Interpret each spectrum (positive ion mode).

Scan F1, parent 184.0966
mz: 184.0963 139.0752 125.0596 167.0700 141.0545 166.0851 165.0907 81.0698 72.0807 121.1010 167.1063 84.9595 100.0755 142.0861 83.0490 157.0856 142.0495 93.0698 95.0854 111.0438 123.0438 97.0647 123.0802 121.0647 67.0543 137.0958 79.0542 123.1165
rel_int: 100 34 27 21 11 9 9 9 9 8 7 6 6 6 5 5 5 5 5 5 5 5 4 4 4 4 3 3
ann: [C9H14NO3+ (precursor)] [C8H11O2+ (CH3NO lost)] [C7H9O2+ (C2H5NO lost)] [C9H11O3+ (NH3 lost)] [C7H9O3+ (C2H5N lost)] [C9H12NO2+ (H2O lost)] - [C6H9+] [C4H10N+] - - - [C5H10NO+ (C4H4O2 lost)] [C7H12NO2+ (C2H2O lost)] [C5H7O+] [C8H13O3+ (HCN lost)] [C6H8NO3+ (C3H6 lost)] [C7H9+ (C2H5NO3 lost)] [C7H11+ (C2H3NO3 lost)] [C6H7O2+ (C3H7NO lost)] [C7H7O2+ (C2H7NO lost)] [C6H9O+ (C3H5NO2 lost)] [C8H11O+ (CH3NO2 lost)] [C8H9O+ (CH5NO2 lost)] [C5H7+] - [C6H7+] -
ID: Ion C9H14NO3+, likely [M+H]+ of C9H13NO3; structure open. Estimated probability 0.92. tR 5.0 min.
Ranked candidates for C9H13NO3 [M+H]+: 3-Aipta, CC(=O)C1=C(O)C(C(C)C)NC1=O 20%; none of these 80%

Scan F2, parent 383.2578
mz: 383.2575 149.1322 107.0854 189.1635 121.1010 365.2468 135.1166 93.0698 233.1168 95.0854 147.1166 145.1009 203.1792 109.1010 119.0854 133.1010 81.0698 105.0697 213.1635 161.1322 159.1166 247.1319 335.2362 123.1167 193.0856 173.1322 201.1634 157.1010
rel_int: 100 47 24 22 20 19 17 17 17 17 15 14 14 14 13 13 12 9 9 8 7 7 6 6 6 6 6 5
ann: [C25H35O3+ (precursor)] [C11H17+] [C8H11+] [C14H21+] [C9H13+] [C25H33O2+ (H2O lost)] [C10H15+] [C7H9+] - [C7H11+] [C11H15+] [C11H13+] - [C8H13+] [C9H11+] [C10H13+] [C6H9+] [C8H9+] [C16H21+] [C12H17+] [C12H15+] - - [C9H15+] - [C13H17+] [C15H21+] [C12H13+]
ID: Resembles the [M+H-H2O]+ spectrum of terpestacin (CC1=CCC2(C)C(=O)C(O)=C(C(C)CO)C2CC=C(C)C(O)CCC(C)=CCC1, m/z 385.2737); the precursor differs by -H2. That gives C25H35O3+. Treat the relationship as a lead only. tR 5.0 min.

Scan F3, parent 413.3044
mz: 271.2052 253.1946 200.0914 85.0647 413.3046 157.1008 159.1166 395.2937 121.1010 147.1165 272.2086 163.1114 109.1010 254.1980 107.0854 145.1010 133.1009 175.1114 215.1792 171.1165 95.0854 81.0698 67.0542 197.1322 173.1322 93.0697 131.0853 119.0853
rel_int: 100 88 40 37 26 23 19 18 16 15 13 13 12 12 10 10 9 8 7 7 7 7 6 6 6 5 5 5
ann: [C19H27O+] [C19H25+] - [C5H9O+] [C27H41O3+ (precursor)] [C12H13+] [C12H15+] [C27H39O2+ (H2O lost)] [C9H13+] [C11H15+] - [C11H15O+] [C8H13+] - [C8H11+] [C11H13+] [C10H13+] [C12H15O+] [C16H23+] [C13H15+] [C7H11+] [C6H9+] [C5H7+] [C15H17+] [C13H17+] [C7H9+] [C10H11+] [C9H11+]
ID: Composition C27H41O3+; not identified further. Class: Steroids and steroid derivatives. Estimated probability 0.99. tR 5.0 min.

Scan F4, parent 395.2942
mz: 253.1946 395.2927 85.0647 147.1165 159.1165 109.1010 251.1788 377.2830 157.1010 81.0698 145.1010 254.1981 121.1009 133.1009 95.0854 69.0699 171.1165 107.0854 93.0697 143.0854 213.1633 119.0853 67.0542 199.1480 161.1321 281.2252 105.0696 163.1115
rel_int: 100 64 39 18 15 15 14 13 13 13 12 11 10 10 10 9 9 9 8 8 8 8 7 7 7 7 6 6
ann: [C19H25+] [C27H39O2+ (precursor)] [C5H9O+] [C11H15+] [C12H15+] [C8H13+] [C19H23+] [C27H37O+ (H2O lost)] [C12H13+] [C6H9+] [C11H13+] - [C9H13+] [C10H13+] [C7H11+] [C5H9+] [C13H15+] [C8H11+] [C7H9+] [C11H11+] [C16H21+] [C9H11+] [C5H7+] [C15H19+] [C12H17+] [C21H29+] [C8H9+] [C11H15O+]
ID: Composition C27H39O2+; not identified further. Estimated probability 1.00. tR 5.0 min.

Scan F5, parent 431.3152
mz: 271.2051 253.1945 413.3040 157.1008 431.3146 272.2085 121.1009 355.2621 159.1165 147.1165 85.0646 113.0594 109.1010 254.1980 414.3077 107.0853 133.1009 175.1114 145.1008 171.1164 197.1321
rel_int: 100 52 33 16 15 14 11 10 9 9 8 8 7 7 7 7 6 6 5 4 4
ann: [C19H27O+] [C19H25+] [C27H41O3+ (H2O lost)] [C12H13+] [C27H43O4+ (precursor)] - [C9H13+] [C24H35O2+ (C3H8O2 lost)] [C12H15+] [C11H15+] [C5H9O+] [C6H9O2+] [C8H13+] - - [C8H11+] [C10H13+] [C12H15O+] [C11H13+] [C13H15+] [C15H17+]
ID: Composition C27H43O4+; not identified further. Class: Steroids and steroid derivatives. Estimated probability 1.00. tR 5.0 min.

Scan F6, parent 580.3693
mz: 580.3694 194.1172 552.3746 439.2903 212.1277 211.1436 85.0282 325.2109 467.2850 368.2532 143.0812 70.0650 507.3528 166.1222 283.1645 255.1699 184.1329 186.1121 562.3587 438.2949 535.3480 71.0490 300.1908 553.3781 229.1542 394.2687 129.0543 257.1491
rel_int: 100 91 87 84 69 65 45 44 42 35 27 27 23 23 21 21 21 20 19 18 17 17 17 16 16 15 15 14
ann: [C29H50N5O7+ (precursor)] [C11H16NO2+] [C28H50N5O6+ (CO lost)] [C22H39N4O5+] [C11H18NO3+] [C11H19N2O2+] [C4H5O2+] [C17H29N2O4+] [C23H39N4O6+] [C19H34N3O4+] [C6H11N2O2+] [C4H8N+] [C27H47N4O5+ (C2H3NO2 lost)] [C10H16NO+] [C14H23N2O4+] [C13H23N2O3+] [C10H18NO2+] [C9H16NO3+] [C29H48N5O6+ (H2O lost)] [C23H40N3O5+] [C28H47N4O6+ (CH3NO lost)] [C4H7O+] [C14H26N3O4+] - [C11H21N2O3+] [C21H36N3O4+] [C6H9O3+] [C12H21N2O4+]
ID: Ion C29H50N5O7+, likely [M+H]+ of C29H49N5O7; structure open. Class: Peptidomimetics. Estimated probability 0.99. tR 5.1 min.

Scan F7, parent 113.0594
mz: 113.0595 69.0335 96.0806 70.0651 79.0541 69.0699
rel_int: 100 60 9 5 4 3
ann: [C6H9O2+ (precursor)] [C4H5O+ (C2H4O lost)] - - - [C5H9+ (CO2 lost)]
ID: Composition C6H9O2+; not identified further. Estimated probability 1.00. tR 5.1 min.
Ranked candidates for C6H10O3 [M+H-H2O]+: (Hydroxyethyl)methacrylate, C=C(C)C(=O)OCCO 39%; none of these 61%

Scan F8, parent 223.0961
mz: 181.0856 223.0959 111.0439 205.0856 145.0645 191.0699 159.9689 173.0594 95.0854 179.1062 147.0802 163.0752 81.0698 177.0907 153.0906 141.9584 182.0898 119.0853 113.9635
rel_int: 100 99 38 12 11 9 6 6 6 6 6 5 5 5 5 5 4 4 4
ann: [C10H13O3+ (C2H2O lost)] [C12H15O4+ (precursor)] [C6H7O2+] [C12H13O3+ (H2O lost)] [C10H9O+ (C2H6O3 lost)] [C11H11O3+ (CH4O lost)] - [C11H9O2+ (CH6O2 lost)] [C7H11+] [C11H15O2+ (CO2 lost)] [C10H11O+ (C2H4O3 lost)] [C10H11O2+ (C2H4O2 lost)] [C6H9+] [C11H13O2+ (CH2O2 lost)] [C9H13O2+ (C3H2O2 lost)] - - [C9H11+] -
ID: Composition C12H15O4+; not identified further. Estimated probability 1.00. tR 5.1 min.

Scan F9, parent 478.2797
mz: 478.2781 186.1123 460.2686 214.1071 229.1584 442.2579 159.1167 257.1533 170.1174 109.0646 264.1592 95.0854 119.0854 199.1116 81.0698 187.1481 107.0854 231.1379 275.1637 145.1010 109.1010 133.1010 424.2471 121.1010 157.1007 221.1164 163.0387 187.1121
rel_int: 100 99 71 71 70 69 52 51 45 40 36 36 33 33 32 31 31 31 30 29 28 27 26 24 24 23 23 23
ann: [C26H40NO7+ (precursor)] [C9H16NO3+] [C26H38NO6+ (H2O lost)] [C10H16NO4+] [C16H21O+] [C26H36NO5+ (2 H2O lost)] [C12H15+] [C17H21O2+] [C9H16NO2+] [C7H9O+] [C15H22NO3+] [C7H11+] [C9H11+] [C14H15O+] [C6H9+] [C14H19+] [C8H11+] [C15H19O2+] [C17H23O3+] [C11H13+] [C8H13+] [C10H13+] [C26H34NO4+ (3 H2O lost)] [C9H13+] [C12H13+] [C13H17O3+] [C9H7O3+] [C13H15O+]
ID: Composition C26H40NO7+; not identified further. Estimated probability 0.97. tR 5.1 min.

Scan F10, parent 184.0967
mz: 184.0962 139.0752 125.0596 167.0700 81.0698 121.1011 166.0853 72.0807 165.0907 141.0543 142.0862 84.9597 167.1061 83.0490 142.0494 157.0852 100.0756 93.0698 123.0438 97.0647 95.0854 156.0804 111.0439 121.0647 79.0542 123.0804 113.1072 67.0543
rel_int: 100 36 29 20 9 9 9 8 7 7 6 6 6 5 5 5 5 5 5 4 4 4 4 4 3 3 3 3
ann: [C9H14NO3+ (precursor)] [C8H11O2+ (CH3NO lost)] [C7H9O2+ (C2H5NO lost)] [C9H11O3+ (NH3 lost)] [C6H9+] - [C9H12NO2+ (H2O lost)] [C4H10N+] - [C7H9O3+ (C2H5N lost)] [C7H12NO2+ (C2H2O lost)] - - [C5H7O+] [C6H8NO3+ (C3H6 lost)] [C8H13O3+ (HCN lost)] [C5H10NO+ (C4H4O2 lost)] [C7H9+ (C2H5NO3 lost)] [C7H7O2+ (C2H7NO lost)] [C6H9O+ (C3H5NO2 lost)] [C7H11+ (C2H3NO3 lost)] - [C6H7O2+ (C3H7NO lost)] [C8H9O+ (CH5NO2 lost)] [C6H7+] [C8H11O+ (CH3NO2 lost)] - [C5H7+]
ID: Ion C9H14NO3+, likely [M+H]+ of C9H13NO3; structure open. Estimated probability 0.92. tR 5.2 min.
Ranked candidates for C9H13NO3 [M+H]+: 3-Aipta, CC(=O)C1=C(O)C(C(C)C)NC1=O 20%; none of these 80%

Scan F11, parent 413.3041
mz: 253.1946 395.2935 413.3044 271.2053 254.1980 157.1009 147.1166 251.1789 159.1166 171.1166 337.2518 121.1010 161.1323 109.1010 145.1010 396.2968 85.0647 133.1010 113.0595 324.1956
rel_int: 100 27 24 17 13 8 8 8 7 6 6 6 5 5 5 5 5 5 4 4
ann: [C19H25+] [C27H39O2+ (H2O lost)] [C27H41O3+ (precursor)] [C19H27O+] - [C12H13+] [C11H15+] [C19H23+] [C12H15+] [C13H15+] [C24H33O+ (C3H8O2 lost)] [C9H13+] [C12H17+] [C8H13+] [C11H13+] - [C5H9O+] [C10H13+] [C6H9O2+] -
ID: Composition C27H41O3+; not identified further. Estimated probability 0.99. tR 5.2 min.

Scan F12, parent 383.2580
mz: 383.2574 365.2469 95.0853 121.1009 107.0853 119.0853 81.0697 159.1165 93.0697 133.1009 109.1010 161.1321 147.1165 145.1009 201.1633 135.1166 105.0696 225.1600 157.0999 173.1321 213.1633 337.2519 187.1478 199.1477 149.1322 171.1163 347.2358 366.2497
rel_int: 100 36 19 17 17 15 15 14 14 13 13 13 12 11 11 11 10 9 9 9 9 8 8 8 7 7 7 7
ann: [C25H35O3+ (precursor)] [C25H33O2+ (H2O lost)] [C7H11+] [C9H13+] [C8H11+] [C9H11+] [C6H9+] [C12H15+] [C7H9+] [C10H13+] [C8H13+] [C12H17+] [C11H15+] [C11H13+] [C15H21+] [C10H15+] [C8H9+] - - [C13H17+] [C16H21+] - [C14H19+] [C15H19+] [C11H17+] [C13H15+] [C25H31O+ (2 H2O lost)] -
ID: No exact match. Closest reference: terpestacin, CC1=CCC2(C)C(=O)C(O)=C(C(C)CO)C2CC=C(C)C(O)CCC(C)=CCC1 ([M+H-H2O]+ 385.2737), shifted by -2.0157 (-H2). That gives C25H35O3+. The link is tentative. tR 5.2 min.

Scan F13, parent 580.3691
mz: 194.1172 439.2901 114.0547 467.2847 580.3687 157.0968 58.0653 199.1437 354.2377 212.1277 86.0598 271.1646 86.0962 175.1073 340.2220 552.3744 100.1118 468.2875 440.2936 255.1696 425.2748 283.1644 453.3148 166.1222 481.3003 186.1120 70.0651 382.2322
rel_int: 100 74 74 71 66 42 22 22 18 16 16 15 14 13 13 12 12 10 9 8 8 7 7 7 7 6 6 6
ann: [C11H16NO2+] [C22H39N4O5+] [C5H8NO2+] [C23H39N4O6+] [C29H50N5O7+ (precursor)] [C7H13N2O2+] [C3H8N+] [C10H19N2O2+] [C18H32N3O4+] [C11H18NO3+] [C4H8NO+] [C13H23N2O4+] [C5H12N+] [C7H15N2O3+] [C17H30N3O4+] - - - - [C13H23N2O3+] - [C14H23N2O4+] - - [C24H41N4O6+ (C5H9NO lost)] [C9H16NO3+] [C4H8N+ pyrrolinium (proline/pyrrolidine immonium)] [C19H32N3O5+]
ID: destruxin B2, C29H49N5O7, [M+H]+, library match (level 2). SMILES CC(C)CC1OC(=O)CCNC(=O)C(C)N(C)C(=O)C(C(C)C)N(C)C(=O)C(C(C)C)NC(=O)C2CCCN2C1=O Stereochemistry is not determined. (Peptidomimetics). tR 5.3 min.

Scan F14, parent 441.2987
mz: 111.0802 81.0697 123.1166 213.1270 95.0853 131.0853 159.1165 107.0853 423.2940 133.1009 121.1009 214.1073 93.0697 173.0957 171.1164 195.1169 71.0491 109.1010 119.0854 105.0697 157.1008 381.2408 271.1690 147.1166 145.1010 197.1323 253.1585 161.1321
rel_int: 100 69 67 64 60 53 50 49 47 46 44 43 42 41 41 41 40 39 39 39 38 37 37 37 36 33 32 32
ann: [C7H11O+] [C6H9+] [C9H15+] [C15H17O+] [C7H11+] [C10H11+] [C12H15+] [C8H11+] - [C10H13+] [C9H13+] - [C7H9+] [C12H13O+] [C13H15+] [C15H15+] [C4H7O+] [C8H13+] [C9H11+] [C8H9+] [C12H13+] [C25H33O3+ (C3H8O lost)] [C18H23O2+] [C11H15+] [C11H13+] [C15H17+] [C18H21O+] [C12H17+]
ID: Composition C28H41O4+; not identified further. Estimated probability 0.96. tR 5.3 min.
Ranked candidates for C28H40O4 [M+H]+: CC=CC1OC(CC=CC=CCC(C)C=C(C=CC2CC=CC(=O)O2)CC)CC(O)C1C 6%; Ratjadone D, CC=CC1OC(CC=CC=CCC(C=C(C)C=CC2CC=CC(=O)O2)CC)CC(O)C1C 5%; COC(=O)C=CC(C)=CC=CC=C(C)C=CC=C(C)C=CC1(O)C(C)(C)CCCC1(C)O 5%; none of these 84%

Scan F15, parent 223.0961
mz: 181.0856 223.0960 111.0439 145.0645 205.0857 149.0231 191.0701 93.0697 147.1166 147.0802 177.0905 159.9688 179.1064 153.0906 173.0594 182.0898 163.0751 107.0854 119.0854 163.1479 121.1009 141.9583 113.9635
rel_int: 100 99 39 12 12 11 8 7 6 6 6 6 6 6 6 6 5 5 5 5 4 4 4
ann: [C10H13O3+ (C2H2O lost)] [C12H15O4+ (precursor)] [C6H7O2+] [C10H9O+ (C2H6O3 lost)] [C12H13O3+ (H2O lost)] [C8H5O3+ (C4H10O lost)] [C11H11O3+ (CH4O lost)] [C7H9+] - [C10H11O+ (C2H4O3 lost)] [C11H13O2+ (CH2O2 lost)] - [C11H15O2+ (CO2 lost)] [C9H13O2+ (C3H2O2 lost)] [C11H9O2+ (CH6O2 lost)] - [C10H11O2+ (C2H4O2 lost)] [C8H11+] [C9H11+] - [C9H13+] - -
ID: Composition C12H15O4+; not identified further. Estimated probability 1.00. tR 5.3 min.

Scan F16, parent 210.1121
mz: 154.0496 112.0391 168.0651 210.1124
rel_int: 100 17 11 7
ann: [C7H8NO3+ (C4H8 lost)] [C5H6NO2+ (C6H10O lost)] [C8H10NO3+ (C3H6 lost)] [C11H16NO3+ (precursor)]
ID: Ion C11H16NO3+, likely [M+H]+ of C11H15NO3; structure open. Estimated probability 0.88. tR 5.3 min.

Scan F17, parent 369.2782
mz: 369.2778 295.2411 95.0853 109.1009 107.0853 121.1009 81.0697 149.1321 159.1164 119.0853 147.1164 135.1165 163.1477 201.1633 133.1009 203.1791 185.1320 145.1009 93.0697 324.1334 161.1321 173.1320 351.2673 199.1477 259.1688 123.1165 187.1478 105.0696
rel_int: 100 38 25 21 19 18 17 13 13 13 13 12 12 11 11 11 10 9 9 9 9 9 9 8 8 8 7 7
ann: [C25H37O2+ (precursor)] [C22H31+ (C3H6O2 lost)] [C7H11+] [C8H13+] [C8H11+] [C9H13+] [C6H9+] [C11H17+] [C12H15+] [C9H11+] [C11H15+] [C10H15+] [C12H19+] [C15H21+] [C10H13+] [C15H23+] [C14H17+] [C11H13+] [C7H9+] - [C12H17+] [C13H17+] [C25H35O+ (H2O lost)] [C15H19+] [C17H23O2+] [C9H15+] [C14H19+] [C8H9+]
ID: Composition C25H37O2+; not identified further. Estimated probability 0.98. tR 5.4 min.

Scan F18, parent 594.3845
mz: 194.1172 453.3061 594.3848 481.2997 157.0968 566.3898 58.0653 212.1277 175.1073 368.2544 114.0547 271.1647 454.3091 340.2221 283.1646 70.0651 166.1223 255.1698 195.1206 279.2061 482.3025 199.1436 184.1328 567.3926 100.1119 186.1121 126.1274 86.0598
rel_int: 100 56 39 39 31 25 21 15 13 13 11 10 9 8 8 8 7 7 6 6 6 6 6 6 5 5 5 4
ann: [C11H16NO2+] [C23H41N4O5+] [C30H52N5O7+ (precursor)] [C24H41N4O6+] [C7H13N2O2+] [C29H52N5O6+ (CO lost)] [C3H8N+] [C11H18NO3+] [C7H15N2O3+] [C19H34N3O4+] [C5H8NO2+] [C13H23N2O4+] - [C17H30N3O4+] [C14H23N2O4+] [C4H8N+] [C10H16NO+] [C13H23N2O3+] - [C16H27N2O2+] - [C10H19N2O2+] [C10H18NO2+] - [C6H14N+] [C9H16NO3+] [C8H16N+] [C4H8NO+]
ID: Composition C30H52N5O7+; not identified further. Estimated probability 1.00. tR 5.4 min.

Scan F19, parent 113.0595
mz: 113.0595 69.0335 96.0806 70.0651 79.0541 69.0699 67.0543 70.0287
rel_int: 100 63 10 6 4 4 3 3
ann: [C6H9O2+ (precursor)] [C4H5O+ (C2H4O lost)] - - - [C5H9+ (CO2 lost)] [C5H7+ (CH2O2 lost)] -
ID: Composition C6H9O2+; not identified further. Estimated probability 1.00. tR 5.4 min.
Ranked candidates for C6H10O3 [M+H-H2O]+: (Hydroxyethyl)methacrylate, C=C(C)C(=O)OCCO 39%; none of these 61%

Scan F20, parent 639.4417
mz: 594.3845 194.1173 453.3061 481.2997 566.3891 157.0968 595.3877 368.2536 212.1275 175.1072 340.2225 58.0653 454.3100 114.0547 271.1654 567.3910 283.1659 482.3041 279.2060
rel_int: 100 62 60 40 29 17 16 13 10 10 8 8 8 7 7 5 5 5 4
ann: [C30H52N5O7+ (C2H7N lost)] [C11H16NO2+] [C23H41N4O5+] [C24H41N4O6+] [C29H52N5O6+ (C3H7NO lost)] [C7H13N2O2+] - [C19H34N3O4+] [C11H18NO3+] [C7H15N2O3+] [C17H30N3O4+] [C3H8N+] - [C5H8NO2+] - - [C15H19N6+] - [C16H27N2O2+]
ID: Ion formula probably C32H59N6O7+. Estimated probability 0.63. tR 5.4 min.

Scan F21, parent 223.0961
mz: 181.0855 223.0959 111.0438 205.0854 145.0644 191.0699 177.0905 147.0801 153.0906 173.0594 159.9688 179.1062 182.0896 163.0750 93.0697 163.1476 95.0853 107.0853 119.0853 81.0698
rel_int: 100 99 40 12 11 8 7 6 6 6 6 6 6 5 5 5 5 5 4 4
ann: [C10H13O3+ (C2H2O lost)] [C12H15O4+ (precursor)] [C6H7O2+] [C12H13O3+ (H2O lost)] [C10H9O+ (C2H6O3 lost)] [C11H11O3+ (CH4O lost)] [C11H13O2+ (CH2O2 lost)] [C10H11O+ (C2H4O3 lost)] [C9H13O2+ (C3H2O2 lost)] [C11H9O2+ (CH6O2 lost)] - [C11H15O2+ (CO2 lost)] - [C10H11O2+ (C2H4O2 lost)] [C7H9+] - [C7H11+] [C8H11+] [C9H11+] [C6H9+]
ID: Composition C12H15O4+; not identified further. Estimated probability 1.00. tR 5.5 min.

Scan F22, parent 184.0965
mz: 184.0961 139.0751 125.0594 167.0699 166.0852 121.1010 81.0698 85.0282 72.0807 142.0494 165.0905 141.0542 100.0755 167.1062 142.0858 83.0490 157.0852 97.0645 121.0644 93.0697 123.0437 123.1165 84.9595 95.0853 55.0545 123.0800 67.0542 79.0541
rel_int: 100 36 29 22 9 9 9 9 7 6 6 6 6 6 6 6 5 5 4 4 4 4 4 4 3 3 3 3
ann: [C9H14NO3+ (precursor)] [C8H11O2+ (CH3NO lost)] [C7H9O2+ (C2H5NO lost)] [C9H11O3+ (NH3 lost)] [C9H12NO2+ (H2O lost)] - [C6H9+] [C4H5O2+ (C5H9NO lost)] [C4H10N+] [C6H8NO3+ (C3H6 lost)] - [C7H9O3+ (C2H5N lost)] [C5H10NO+ (C4H4O2 lost)] - [C7H12NO2+ (C2H2O lost)] [C5H7O+] [C8H13O3+ (HCN lost)] [C6H9O+ (C3H5NO2 lost)] [C8H9O+ (CH5NO2 lost)] [C7H9+ (C2H5NO3 lost)] [C7H7O2+ (C2H7NO lost)] - - [C7H11+ (C2H3NO3 lost)] [C4H7+] [C8H11O+ (CH3NO2 lost)] [C5H7+] [C6H7+]
ID: Ion C9H14NO3+, likely [M+H]+ of C9H13NO3; structure open. Estimated probability 0.92. tR 5.5 min.
Ranked candidates for C9H13NO3 [M+H]+: 3-Aipta, CC(=O)C1=C(O)C(C(C)C)NC1=O 20%; none of these 80%

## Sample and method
Source: Alternaria
MS platform: Q Exactive
Preparation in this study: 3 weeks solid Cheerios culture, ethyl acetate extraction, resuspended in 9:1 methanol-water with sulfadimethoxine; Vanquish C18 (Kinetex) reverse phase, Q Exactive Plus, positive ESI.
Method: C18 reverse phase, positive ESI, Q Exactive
Material: fungal culture extract
Time: 3 weeks
Extract: ethyl acetate
Title: Chemical and Genetic Fungal Diversity
